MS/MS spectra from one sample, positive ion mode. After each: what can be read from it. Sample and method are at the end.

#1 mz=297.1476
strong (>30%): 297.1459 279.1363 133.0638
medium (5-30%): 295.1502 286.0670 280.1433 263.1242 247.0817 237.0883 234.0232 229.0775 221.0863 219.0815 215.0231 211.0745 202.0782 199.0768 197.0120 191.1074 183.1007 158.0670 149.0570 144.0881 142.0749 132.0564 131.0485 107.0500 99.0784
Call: Assigned ions: 279.1363 C19H19O2+, 211.0745 C14H11O2+, 191.1074 C12H15O2+, 183.1007 C10H15O3+, 133.0638 C9H9O+, 131.0485 C9H7O+. Composition C19H21O3+; not identified further. RT 3.3 min.
Possible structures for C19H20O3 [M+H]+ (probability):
0.10 Cryptotanshinone, CC1COC2=C1C(=O)C(=O)c1c2ccc2c1CCCC2(C)C
0.90 not listed

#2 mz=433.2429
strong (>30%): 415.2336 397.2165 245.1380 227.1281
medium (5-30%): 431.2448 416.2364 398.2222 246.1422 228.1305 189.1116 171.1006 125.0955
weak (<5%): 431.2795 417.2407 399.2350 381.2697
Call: Main product ions: 415.2336 C21H35O8+, 245.1380 C12H21O5+, 227.1281 C12H19O4+. Best ion formula, uncertain: C21H37O9+. RT 4.3 min.

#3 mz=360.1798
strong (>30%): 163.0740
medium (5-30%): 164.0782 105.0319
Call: Composition C20H26NO5+; not identified further. This ion alone may not settle the call. RT 6.1 min.

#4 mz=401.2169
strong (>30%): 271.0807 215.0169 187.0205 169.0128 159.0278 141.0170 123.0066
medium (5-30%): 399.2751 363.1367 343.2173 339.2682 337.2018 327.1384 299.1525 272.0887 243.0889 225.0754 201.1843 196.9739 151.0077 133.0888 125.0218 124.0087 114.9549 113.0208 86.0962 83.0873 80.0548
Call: Main product ions: 215.0169 C8H7O7+, 169.0128 C7H5O5+, 141.0170 C6H5O4+. C20H33O8+; most likely C20H32O8 as [M+H]+. No structure assigned. RT 6.2 min.

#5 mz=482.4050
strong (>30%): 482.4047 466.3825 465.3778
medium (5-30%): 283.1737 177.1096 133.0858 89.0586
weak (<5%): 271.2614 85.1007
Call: Fragment formulas: 465.3778 C25H53O7+, 283.1737 C12H27O7+. C25H56NO7+; most likely C25H52O7 as [M+NH4]+. No structure assigned. Class: Organooxygen compounds. RT 6.5 min.
Possible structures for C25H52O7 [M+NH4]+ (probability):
0.33 CCCCCCCCCCCCCOCCOCCOCCOCCOCCOCCO
0.15 CC(C)CCCCCCCCCCOCCOCCOCCOCCOCCOCCO
0.52 not listed

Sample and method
Sample origin: Homo sapiens
Mass spectrometer: maXis impact HD
Extract: 90% ethanol-water
Method: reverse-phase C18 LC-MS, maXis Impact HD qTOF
Material: stool (fecal swab)
Project: American Gut Phase 1 - Metabolomics
Keywords: human, stool, fecal, metabolome
Repository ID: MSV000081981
